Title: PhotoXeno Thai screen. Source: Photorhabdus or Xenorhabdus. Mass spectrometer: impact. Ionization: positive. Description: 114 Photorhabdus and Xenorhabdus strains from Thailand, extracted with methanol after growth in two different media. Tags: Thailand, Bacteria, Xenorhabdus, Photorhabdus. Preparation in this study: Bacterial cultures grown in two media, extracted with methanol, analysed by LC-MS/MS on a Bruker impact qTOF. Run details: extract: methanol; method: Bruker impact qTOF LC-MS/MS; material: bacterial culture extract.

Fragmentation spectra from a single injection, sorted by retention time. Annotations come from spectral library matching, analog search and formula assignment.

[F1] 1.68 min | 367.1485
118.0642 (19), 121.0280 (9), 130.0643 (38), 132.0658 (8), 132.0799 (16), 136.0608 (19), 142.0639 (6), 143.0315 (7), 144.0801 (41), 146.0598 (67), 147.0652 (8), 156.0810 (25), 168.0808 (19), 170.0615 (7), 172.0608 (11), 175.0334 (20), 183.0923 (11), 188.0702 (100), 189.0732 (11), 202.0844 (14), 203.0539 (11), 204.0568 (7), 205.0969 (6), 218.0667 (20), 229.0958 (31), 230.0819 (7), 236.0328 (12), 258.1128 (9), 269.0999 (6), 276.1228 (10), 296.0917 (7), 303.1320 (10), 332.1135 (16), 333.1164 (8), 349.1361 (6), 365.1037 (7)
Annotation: Level 3: C17H22N2O7 | [M+H]+ | 1-beta-D-Glucopyranosyl-L-tryptophan or isomer | NC(Cc1cn(C2OC(CO)C(O)C(O)C2O)c2ccccc12)C(=O)O.
Peak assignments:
118.0642 = C8H8N+
130.0643 = C9H8N+
132.0799 = C9H10N+
144.0801 = C10H10N+
146.0598 = C9H8NO+
156.0810 = C11H10N+
168.0808 = C12H10N+
172.0608 = C7H10NO4+
183.0923 = C12H11N2+
188.0702 = C11H10NO2+
202.0844 = C12H12NO2+
229.0958 = C13H13N2O2+
258.1128 = C15H16NO3+
276.1228 = C15H18NO4+
303.1320 = C16H19N2O4+
332.1135 = C17H18NO6+

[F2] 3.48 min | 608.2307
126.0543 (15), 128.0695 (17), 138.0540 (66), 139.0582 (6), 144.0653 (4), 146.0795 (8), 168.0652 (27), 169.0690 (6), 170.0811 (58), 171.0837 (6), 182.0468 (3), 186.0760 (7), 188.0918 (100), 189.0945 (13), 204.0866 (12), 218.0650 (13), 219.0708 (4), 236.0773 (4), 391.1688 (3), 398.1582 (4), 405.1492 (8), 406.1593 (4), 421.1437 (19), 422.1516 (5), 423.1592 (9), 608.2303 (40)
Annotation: Composition C24H38N3O15+; not identified further. Likely class: Organooxygen compounds. (p = 0.95).
Peak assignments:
126.0543 = C6H8NO2+
128.0695 = C6H10NO2+
138.0540 = C7H8NO2+
146.0795 = C6H12NO3+
168.0652 = C8H10NO3+
170.0811 = C8H12NO3+
186.0760 = C8H12NO4+
188.0918 = C8H14NO4+
204.0866 = C8H14NO5+
218.0650 = C8H12NO6+
405.1492 = C16H25N2O10+
608.2303 = C24H38N3O15+ (precursor)

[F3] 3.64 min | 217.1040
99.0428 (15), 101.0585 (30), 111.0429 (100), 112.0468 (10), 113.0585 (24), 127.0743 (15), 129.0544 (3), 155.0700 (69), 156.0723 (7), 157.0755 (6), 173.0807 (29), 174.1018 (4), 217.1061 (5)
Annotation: The ion is best explained as C9H14N4NaO+.

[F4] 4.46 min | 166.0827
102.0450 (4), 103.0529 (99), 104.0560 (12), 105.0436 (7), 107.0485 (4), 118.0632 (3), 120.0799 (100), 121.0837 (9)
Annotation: Phenylalanine, NC(Cc1ccccc1)C(=O)O; C9H11NO2, [M+H]+. No standard was run. (p = 0.92).
Peak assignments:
103.0529 = C8H7+
120.0799 = C8H10N+ phenylalanine immonium
Possible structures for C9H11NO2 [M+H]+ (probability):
Phenylalanine, NC(Cc1ccccc1)C(=O)O 92%
not listed 8%

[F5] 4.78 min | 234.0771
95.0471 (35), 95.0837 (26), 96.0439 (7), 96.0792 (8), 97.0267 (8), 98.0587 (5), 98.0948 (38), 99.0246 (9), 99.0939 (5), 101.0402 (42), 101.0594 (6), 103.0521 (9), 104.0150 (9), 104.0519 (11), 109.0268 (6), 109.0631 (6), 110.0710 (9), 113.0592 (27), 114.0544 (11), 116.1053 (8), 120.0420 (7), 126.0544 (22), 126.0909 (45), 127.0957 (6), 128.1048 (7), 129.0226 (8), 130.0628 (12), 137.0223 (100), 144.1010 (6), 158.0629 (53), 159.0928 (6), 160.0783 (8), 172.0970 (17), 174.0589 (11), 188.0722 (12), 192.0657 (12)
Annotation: Formula C9H15NO4S ([M+H]+), rings plus double bonds: 3. No structure assigned.
Peak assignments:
95.0471 = C6H7O+
95.0837 = C7H11+
96.0439 = C5H6NO+
96.0792 = C6H10N+
97.0267 = C5H5O2+
98.0587 = C5H8NO+
98.0948 = C6H12N+
99.0246 = C5H7S+
101.0402 = C5H9S+
101.0594 = C5H9O2+
103.0521 = C8H7+
104.0150 = C3H6NOS+
104.0519 = C4H10NS+
109.0268 = C6H5O2+
109.0631 = C7H9O+
113.0592 = C6H9O2+
114.0544 = C5H8NO2+
116.1053 = C6H14NO+
120.0420 = C7H6NO+
126.0544 = C6H8NO2+
126.0909 = C7H12NO+
128.1048 = C7H14NO+
130.0628 = C9H8N+
137.0223 = C7H5O3+
144.1010 = C7H14NO2+
158.0629 = C7H12NOS+
160.0783 = C7H14NOS+
172.0970 = C8H14NO3+
174.0589 = C7H12NO2S+
188.0722 = C8H14NO2S+
192.0657 = C7H14NO3S+

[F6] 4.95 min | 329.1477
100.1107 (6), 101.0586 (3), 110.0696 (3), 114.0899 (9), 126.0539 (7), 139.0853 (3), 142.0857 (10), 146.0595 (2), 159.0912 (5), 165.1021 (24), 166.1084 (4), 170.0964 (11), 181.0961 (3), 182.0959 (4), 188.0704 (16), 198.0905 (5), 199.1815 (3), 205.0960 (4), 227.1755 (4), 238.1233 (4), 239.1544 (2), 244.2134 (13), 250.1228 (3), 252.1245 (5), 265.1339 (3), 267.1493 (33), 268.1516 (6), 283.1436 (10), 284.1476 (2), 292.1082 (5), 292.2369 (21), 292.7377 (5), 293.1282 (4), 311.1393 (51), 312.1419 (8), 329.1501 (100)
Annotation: C18H21N2O4+; most likely C18H20N2O4 as [M+H]+. No structure assigned. (p = 0.84).
Peak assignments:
100.1107 = C6H14N+
101.0586 = C5H9O2+
114.0899 = C6H12NO+
126.0539 = C6H8NO2+
139.0853 = C7H11N2O+
142.0857 = C7H12NO2+
146.0595 = C9H8NO+
159.0912 = C10H11N2+
165.1021 = C9H13N2O+
170.0964 = C12H12N+
181.0961 = C9H13N2O2+
182.0959 = C13H12N+
188.0704 = C11H10NO2+
198.0905 = C13H12NO+
205.0960 = C11H13N2O2+
238.1233 = C16H16NO+
239.1544 = C16H19N2+
250.1228 = C17H16NO+
265.1339 = C17H17N2O+
267.1493 = C17H19N2O+
283.1436 = C17H19N2O2+
293.1282 = C18H17N2O2+
311.1393 = C18H19N2O3+
329.1501 = C18H21N2O4+ (precursor)

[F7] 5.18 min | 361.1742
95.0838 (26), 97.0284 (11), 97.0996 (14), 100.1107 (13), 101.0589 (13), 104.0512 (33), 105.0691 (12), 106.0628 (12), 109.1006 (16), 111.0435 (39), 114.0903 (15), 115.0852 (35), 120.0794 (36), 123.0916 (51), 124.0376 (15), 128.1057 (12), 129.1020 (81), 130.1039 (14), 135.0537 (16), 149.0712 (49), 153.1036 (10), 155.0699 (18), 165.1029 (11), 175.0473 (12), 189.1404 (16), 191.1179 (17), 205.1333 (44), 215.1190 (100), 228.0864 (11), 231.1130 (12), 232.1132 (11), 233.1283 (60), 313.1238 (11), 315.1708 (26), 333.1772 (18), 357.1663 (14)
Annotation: Ion formula probably C19H25N2O5+. (p = 0.60).
Peak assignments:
95.0838 = C7H11+
97.0284 = C5H5O2+
97.0996 = C7H13+
100.1107 = C6H14N+
101.0589 = C5H9O2+
105.0691 = C8H9+
106.0628 = C7H8N+
109.1006 = C8H13+
111.0435 = C6H7O2+
114.0903 = C6H12NO+
115.0852 = C5H11N2O+
120.0794 = C8H10N+
123.0916 = C7H11N2+
124.0376 = C6H6NO2+
128.1057 = C7H14NO+
129.1020 = C6H13N2O+
135.0537 = C7H7N2O+
149.0712 = C8H9N2O+
155.0699 = C8H11O3+
165.1029 = C9H13N2O+
191.1179 = C11H15N2O+
205.1333 = C12H17N2O+
215.1190 = C13H15N2O+
228.0864 = C10H14NO5+
232.1132 = C17H14N+
233.1283 = C13H17N2O2+
315.1708 = C18H23N2O3+
333.1772 = C18H25N2O4+

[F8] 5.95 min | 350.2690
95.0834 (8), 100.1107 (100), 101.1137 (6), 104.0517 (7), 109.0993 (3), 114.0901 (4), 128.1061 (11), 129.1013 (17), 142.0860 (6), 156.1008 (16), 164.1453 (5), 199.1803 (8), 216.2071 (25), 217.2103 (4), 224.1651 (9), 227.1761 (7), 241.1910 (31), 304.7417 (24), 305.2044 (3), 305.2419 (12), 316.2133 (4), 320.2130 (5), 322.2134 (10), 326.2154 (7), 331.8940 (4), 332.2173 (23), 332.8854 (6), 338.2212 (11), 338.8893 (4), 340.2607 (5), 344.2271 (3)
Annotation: Composition C21H36NO3+; not identified further. (p = 0.93).
Peak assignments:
95.0834 = C7H11+
100.1107 = C6H14N+
114.0901 = C6H12NO+
128.1061 = C7H14NO+
142.0860 = C7H12NO2+
156.1008 = C8H14NO2+
224.1651 = C13H22NO2+
241.1910 = C18H25+

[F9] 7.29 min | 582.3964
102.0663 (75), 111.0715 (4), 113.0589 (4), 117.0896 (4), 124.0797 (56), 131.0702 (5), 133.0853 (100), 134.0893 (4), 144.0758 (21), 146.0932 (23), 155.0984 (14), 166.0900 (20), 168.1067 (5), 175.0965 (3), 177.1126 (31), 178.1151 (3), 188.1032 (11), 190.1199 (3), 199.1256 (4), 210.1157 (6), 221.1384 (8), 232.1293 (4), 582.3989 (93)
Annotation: C31H53N5NaO4+; most likely C31H53N5O4 as [M+Na]+. No structure assigned. Likely class: Carboxylic acids and derivatives. Another ion of the same compound would help confirm this. (p = 0.90).
Peak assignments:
102.0663 = C3H8N3O+
117.0896 = C6H13O2+
131.0702 = C6H11O3+
582.3989 = C31H53N5NaO4+ (precursor)

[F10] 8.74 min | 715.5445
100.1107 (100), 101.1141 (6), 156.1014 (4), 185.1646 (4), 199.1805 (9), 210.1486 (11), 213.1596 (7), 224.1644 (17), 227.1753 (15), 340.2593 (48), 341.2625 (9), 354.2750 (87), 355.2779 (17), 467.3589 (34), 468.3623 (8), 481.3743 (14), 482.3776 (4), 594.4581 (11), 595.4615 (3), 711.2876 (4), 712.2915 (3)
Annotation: C40H71N6O5+; most likely C40H70N6O5 as [M+H]+. No structure assigned. (p = 0.91).
Peak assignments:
100.1107 = C6H14N+
185.1646 = C10H21N2O+
199.1805 = C11H23N2O+
210.1486 = C12H20NO2+
213.1596 = C11H21N2O2+
224.1644 = C13H22NO2+
227.1753 = C12H23N2O2+

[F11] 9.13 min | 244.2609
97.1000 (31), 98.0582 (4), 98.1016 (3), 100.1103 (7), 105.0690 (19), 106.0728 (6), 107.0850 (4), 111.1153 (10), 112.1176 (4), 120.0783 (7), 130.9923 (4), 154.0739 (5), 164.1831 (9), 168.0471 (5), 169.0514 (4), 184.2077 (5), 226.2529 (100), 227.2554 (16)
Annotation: C15H34NO+; most likely C15H33NO as [M+H]+. No structure assigned. (p = 0.91).
Peak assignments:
97.1000 = C7H13+
100.1103 = C6H14N+
111.1153 = C8H15+
226.2529 = C15H32N+

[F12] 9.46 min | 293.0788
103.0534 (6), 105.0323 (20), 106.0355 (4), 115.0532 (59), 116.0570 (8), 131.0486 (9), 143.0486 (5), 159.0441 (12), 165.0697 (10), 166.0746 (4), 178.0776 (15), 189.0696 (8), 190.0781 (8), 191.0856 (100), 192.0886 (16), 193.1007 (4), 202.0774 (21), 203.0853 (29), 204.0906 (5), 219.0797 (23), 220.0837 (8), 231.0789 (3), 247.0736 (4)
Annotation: C18H13O4+; most likely C18H12O4 as [M+H]+. No structure assigned. (p = 0.94).
Peak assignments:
103.0534 = C8H7+
105.0323 = C7H5O+
115.0532 = C9H7+
131.0486 = C9H7O+
143.0486 = C10H7O+
159.0441 = C10H7O2+
165.0697 = C13H9+
189.0696 = C15H9+
191.0856 = C15H11+
203.0853 = C16H11+
219.0797 = C16H11O+
247.0736 = C17H11O2+
Possible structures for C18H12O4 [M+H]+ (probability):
O=C1OC(=O)C2C1C1OC2(c2ccccc2)c2ccccc21 17%
Ralfuranone I, O=C(O)C1=C(c2ccccc2)C(=Cc2ccccc2)C(=O)O1 14%
3,6-diphenylcyclohexane-1,2,4,5-tetrone, O=C1C(=O)C(c2ccccc2)C(=O)C(=O)C1c1ccccc1 4%
not listed 65%

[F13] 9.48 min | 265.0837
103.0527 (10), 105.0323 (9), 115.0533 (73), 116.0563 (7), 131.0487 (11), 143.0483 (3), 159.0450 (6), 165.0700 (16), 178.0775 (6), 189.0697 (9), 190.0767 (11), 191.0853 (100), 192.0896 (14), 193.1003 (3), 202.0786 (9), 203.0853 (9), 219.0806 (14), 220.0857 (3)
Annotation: Composition C17H13O3+; not identified further. (p = 1.00).
Peak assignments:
103.0527 = C8H7+
105.0323 = C7H5O+
115.0533 = C9H7+
131.0487 = C9H7O+
165.0700 = C13H9+
189.0697 = C15H9+
191.0853 = C15H11+
203.0853 = C16H11+
219.0806 = C16H11O+

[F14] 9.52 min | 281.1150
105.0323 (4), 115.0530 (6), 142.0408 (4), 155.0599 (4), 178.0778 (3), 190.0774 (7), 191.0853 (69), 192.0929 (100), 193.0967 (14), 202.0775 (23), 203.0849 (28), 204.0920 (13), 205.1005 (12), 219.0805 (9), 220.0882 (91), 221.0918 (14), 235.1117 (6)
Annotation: Putatively xenofuranone (C18H16O3, [M+H]+): COC1=C(c2ccccc2)C(Cc2ccccc2)OC1=O.
Peak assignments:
105.0323 = C7H5O+
115.0530 = C9H7+
191.0853 = C15H11+
203.0849 = C16H11+
205.1005 = C16H13+
219.0805 = C16H11O+
235.1117 = C17H15O+

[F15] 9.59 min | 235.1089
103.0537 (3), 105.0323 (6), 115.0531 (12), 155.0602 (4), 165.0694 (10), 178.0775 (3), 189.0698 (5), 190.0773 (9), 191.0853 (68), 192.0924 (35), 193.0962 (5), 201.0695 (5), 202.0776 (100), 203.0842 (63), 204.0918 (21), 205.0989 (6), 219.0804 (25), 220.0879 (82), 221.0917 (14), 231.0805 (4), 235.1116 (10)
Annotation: Composition C17H15O+; not identified further. (p = 1.00).
Peak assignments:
105.0323 = C7H5O+
115.0531 = C9H7+
165.0694 = C13H9+
189.0698 = C15H9+
191.0853 = C15H11+
201.0695 = C16H9+
203.0842 = C16H11+
205.0989 = C16H13+
219.0804 = C16H11O+
235.1116 = C17H15O+ (precursor)

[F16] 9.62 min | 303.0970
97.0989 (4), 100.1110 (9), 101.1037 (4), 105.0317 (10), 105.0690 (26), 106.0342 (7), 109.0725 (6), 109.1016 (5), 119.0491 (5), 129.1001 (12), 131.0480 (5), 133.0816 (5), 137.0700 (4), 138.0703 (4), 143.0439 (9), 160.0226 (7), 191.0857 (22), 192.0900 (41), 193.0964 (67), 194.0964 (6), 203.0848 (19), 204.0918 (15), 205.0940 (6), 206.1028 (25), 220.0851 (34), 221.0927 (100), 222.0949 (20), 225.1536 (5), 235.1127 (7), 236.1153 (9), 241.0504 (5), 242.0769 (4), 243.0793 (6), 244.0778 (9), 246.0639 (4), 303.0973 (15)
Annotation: Composition C18H16NaO3+; not identified further. Another ion of the same compound would help confirm this. (p = 0.96).
Peak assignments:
105.0690 = C8H9+
119.0491 = C8H7O+
131.0480 = C9H7O+
191.0857 = C15H11+
203.0848 = C16H11+
235.1127 = C17H15O+
303.0973 = C18H16NaO3+ (precursor)

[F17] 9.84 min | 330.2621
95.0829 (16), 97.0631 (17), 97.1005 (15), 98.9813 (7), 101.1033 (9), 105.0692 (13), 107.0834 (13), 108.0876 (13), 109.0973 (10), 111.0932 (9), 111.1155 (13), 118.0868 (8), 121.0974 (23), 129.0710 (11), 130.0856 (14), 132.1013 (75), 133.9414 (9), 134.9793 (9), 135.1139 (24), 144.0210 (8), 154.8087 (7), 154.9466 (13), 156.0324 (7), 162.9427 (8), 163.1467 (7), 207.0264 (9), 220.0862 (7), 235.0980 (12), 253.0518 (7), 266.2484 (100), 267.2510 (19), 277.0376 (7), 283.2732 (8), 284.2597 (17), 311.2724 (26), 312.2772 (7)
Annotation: Composition C18H36NO4+; not identified further. (p = 0.96).
Peak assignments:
97.0631 = C6H9O+
97.1005 = C7H13+
105.0692 = C8H9+
107.0834 = C8H11+
111.1155 = C8H15+
129.0710 = C10H9+
163.1467 = C12H19+
266.2484 = C17H32NO+
284.2597 = C17H34NO2+

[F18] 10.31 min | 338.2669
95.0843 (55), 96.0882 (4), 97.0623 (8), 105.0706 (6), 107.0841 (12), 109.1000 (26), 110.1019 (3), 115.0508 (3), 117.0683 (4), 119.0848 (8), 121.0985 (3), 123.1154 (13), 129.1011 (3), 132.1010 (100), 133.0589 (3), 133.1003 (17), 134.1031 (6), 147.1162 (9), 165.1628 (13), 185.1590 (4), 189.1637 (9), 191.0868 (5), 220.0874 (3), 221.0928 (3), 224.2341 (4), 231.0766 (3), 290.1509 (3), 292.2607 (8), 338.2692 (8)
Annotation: C20H36NO3+; most likely C20H35NO3 as [M+H]+. No structure assigned. (p = 0.72).
Peak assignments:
95.0843 = C7H11+
105.0706 = C8H9+
107.0841 = C8H11+
109.1000 = C8H13+
119.0848 = C9H11+
123.1154 = C9H15+
132.1010 = C6H14NO2+
133.1003 = C10H13+
147.1162 = C11H15+
165.1628 = C12H21+
189.1637 = C14H21+
292.2607 = C19H34NO+
338.2692 = C20H36NO3+ (precursor)
